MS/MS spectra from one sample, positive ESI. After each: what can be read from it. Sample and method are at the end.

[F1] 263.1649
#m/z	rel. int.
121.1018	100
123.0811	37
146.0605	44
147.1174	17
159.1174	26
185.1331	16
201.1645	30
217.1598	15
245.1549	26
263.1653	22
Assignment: Main product ions: 201.1645 C15H21+, 159.1174 C12H15+, 123.0811 C8H11O+, 121.1018 C9H13+. The ion is C16H23O3+. (p = 1.00). Retention 16.1 min.

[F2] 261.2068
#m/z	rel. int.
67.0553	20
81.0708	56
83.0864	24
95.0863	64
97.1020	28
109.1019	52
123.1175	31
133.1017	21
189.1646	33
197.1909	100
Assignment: C14H29O4+; most likely C14H28O4 as [M+H]+. No structure assigned. (p = 0.99). Retention 16.1 min.
Candidates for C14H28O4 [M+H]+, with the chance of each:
- 2,14-dihydroxytetradecanoic acid, O=C(O)C(O)CCCCCCCCCCCCO (0.43)
- other (0.57)

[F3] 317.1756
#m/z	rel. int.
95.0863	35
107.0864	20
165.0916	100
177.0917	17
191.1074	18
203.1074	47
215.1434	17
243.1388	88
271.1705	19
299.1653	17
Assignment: The ion is C19H25O4+. (p = 0.99). Retention 16.1 min.

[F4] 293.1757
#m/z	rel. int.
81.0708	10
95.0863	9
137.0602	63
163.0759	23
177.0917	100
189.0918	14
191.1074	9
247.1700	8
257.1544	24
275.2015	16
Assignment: Fragments: 257.1544 C17H21O2+, 189.0918 C12H13O2+, 177.0917 C11H13O2+, 163.0759 C10H11O2+, 137.0602 C8H9O2+, 81.0708 C6H9+. C17H25O4+; most likely C17H24O4 as [M+H]+. No structure assigned. (p = 0.95). Retention 16.1 min.
Candidates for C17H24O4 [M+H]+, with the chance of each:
- Cc1cc(O)cc2c1OC(C)(CCCC(C)C(=O)O)CC2 (0.22)
- Cc1cc(O)cc2c1OC(C)(CCC=C(CO)CO)CC2 (0.09)
- other (0.69)

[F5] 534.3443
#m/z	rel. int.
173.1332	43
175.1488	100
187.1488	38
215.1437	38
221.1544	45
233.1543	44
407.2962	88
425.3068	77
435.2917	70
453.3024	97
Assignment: Main product ions: 453.3024 C29H41O4+, 407.2962 C28H39O2+, 175.1488 C13H19+. C30H48NO7+; most likely C30H44O7 as [M+NH4]+. No structure assigned. (p = 0.97). Retention 16.1 min.

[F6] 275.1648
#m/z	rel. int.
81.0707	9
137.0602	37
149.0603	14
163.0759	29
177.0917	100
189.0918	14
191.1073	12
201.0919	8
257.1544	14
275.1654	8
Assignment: The ion is C17H23O3+. (p = 1.00). Retention 16.1 min.

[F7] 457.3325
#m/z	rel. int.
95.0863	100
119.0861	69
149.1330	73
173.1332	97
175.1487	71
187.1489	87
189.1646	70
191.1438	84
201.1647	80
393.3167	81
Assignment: Main product ions: 393.3167 C28H41O+, 201.1647 C15H21+, 191.1438 C13H19O+, 187.1489 C14H19+, 173.1332 C13H17+, 95.0863 C7H11+. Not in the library, but it fragments like Platanic acid (CC(=O)C1CCC2(C(=O)O)CCC3(C)C(CCC4C5(C)CCC(O)C(C)(C)C5CCC43C)C12) offset by -2.0157 = -H2. So [M+H]+ of C29H44O4. Most simply two fewer hydrogens (one more ring or double bond), position undetermined. The scaffold is a hypothesis. Retention 16.1 min.

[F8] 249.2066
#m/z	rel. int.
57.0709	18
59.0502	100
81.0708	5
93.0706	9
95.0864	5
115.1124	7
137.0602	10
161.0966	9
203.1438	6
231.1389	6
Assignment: C13H29O4+; most likely C13H28O4 as [M+H]+. No structure assigned. (p = 0.95). Retention 16.1 min.
Candidates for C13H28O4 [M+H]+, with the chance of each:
- 2-[2-(2-butoxypropoxy)propoxy]propan-1-ol, CCCCOC(C)COC(C)COC(C)CO (0.06)
- 3-[3-(3-butoxypropoxy)propoxy]propan-1-ol, CCCCOCCCOCCCOCCCO (0.06)
- other (0.88)

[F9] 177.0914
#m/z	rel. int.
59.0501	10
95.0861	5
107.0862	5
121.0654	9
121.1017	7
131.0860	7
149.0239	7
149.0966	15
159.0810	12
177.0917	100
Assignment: The ion is C11H13O2+. May be an in-source fragment. (p = 0.99) Co-elutes with F3, which gives this ion as a fragment: possibly formed in the source. Retention 16.1 min.

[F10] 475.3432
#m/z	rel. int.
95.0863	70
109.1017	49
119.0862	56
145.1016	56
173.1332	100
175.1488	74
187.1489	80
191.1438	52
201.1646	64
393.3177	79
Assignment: Main product ions: 393.3177 C28H41O+, 201.1646 C15H21+, 187.1489 C14H19+, 175.1488 C13H19+, 173.1332 C13H17+, 95.0863 C7H11+. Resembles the [M+H]+ spectrum of ilexgeninA (CC1CCC2(C(=O)O)CCC3(C)C(=CCC4C5(C)CCC(O)C(C)(C(=O)O)C5CCC43C)C2C1(C)O, m/z 503.3367); the precursor differs by -CO. Formula C29H46O5, [M+H]+. The scaffold is a hypothesis. Retention 16.1 min.

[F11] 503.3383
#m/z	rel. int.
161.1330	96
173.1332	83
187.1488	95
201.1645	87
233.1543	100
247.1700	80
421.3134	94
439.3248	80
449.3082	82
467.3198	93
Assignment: C30H47O6+; most likely C30H46O6 as [M+H]+. No structure assigned. (p = 0.73). Retention 16.2 min.

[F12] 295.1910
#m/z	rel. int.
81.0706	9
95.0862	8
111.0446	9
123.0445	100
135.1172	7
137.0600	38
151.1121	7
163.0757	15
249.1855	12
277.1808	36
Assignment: C17H27O4+; most likely C17H26O4 as [M+H]+. No structure assigned. (p = 0.89). Retention 16.2 min.
Candidates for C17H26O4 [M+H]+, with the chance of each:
- O=C(O)CCCCCCCCCCc1cc(O)cc(O)c1 (in silico) (0.17)
- 11-(3,4-dihydroxyphenyl)undecanoic acid, O=C(O)CCCCCCCCCCc1ccc(O)c(O)c1 (0.08)
- other (0.75)

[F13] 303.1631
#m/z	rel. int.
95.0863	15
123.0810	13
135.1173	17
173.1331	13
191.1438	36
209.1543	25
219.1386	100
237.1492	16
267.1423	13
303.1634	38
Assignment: Best ion formula, uncertain: C15H27O4S+. (p = 0.69). Retention 16.2 min.

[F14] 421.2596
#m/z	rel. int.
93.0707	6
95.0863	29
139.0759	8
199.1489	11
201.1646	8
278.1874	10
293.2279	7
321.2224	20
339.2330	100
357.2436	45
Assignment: Fragment formulas: 357.2436 C23H33O3+, 339.2330 C23H31O2+, 321.2224 C23H29O+, 201.1646 C15H21+, 199.1489 C15H19+, 95.0863 C7H11+. C24H37O6+; most likely C24H36O6 as [M+H]+. No structure assigned. (p = 0.88). Retention 16.2 min.

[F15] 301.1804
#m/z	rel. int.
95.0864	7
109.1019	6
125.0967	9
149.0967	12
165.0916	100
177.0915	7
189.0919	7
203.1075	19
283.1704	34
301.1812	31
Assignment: The ion is C19H25O3+. (p = 0.96). Retention 16.2 min.

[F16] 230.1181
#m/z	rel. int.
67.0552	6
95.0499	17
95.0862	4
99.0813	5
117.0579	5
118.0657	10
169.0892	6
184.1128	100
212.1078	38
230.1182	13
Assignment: Fragments: 212.1078 C14H14NO+, 184.1128 C13H14N+, 95.0499 C6H7O+. C14H16NO2+; most likely C14H15NO2 as [M+H]+. No structure assigned. (p = 1.00). Retention 16.3 min.
Candidates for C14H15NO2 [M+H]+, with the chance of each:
- CC1(C)CC1(C(=O)O)c1c[nH]c2ccccc12 (0.07)
- CC1(C)CC1(C(=O)O)c1cc2ccccc2[nH]1 (0.04)
- other (0.89)

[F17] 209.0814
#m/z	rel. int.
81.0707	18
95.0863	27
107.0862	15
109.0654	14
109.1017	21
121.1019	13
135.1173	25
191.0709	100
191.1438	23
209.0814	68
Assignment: Assigned ions: 191.0709 C11H11O3+, 109.1017 C8H13+, 109.0654 C7H9O+, 107.0862 C8H11+, 95.0863 C7H11+, 81.0707 C6H9+. The ion is C11H13O4+. (p = 1.00). Retention 16.3 min.

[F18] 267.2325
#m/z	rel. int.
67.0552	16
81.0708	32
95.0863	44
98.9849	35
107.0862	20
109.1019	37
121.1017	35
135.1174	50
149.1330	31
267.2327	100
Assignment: Main product ions: 135.1174 C10H15+, 95.0863 C7H11+. The ion is C17H31O2+. (p = 1.00). Retention 16.3 min.

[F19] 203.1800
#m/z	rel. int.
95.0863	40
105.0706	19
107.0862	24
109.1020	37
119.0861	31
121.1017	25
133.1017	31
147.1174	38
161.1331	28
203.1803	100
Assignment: The ion is C15H23+. (p = 1.00). Retention 16.3 min.

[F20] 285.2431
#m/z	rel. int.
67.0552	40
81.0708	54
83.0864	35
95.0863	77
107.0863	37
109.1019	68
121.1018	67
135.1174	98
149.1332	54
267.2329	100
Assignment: C17H33O3+; most likely C17H32O3 as [M+H]+. No structure assigned. (p = 0.79). Retention 16.3 min.

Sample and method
Organism: Mus musculus
Instrument: Q-Exactive
Study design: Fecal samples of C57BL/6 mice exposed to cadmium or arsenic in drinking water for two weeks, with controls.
Strain: C57BL/6
Material: feces
Medium: drinking water
Method: nanoLC Q-Exactive positive DDA
Time: 2 weeks exposure
Study: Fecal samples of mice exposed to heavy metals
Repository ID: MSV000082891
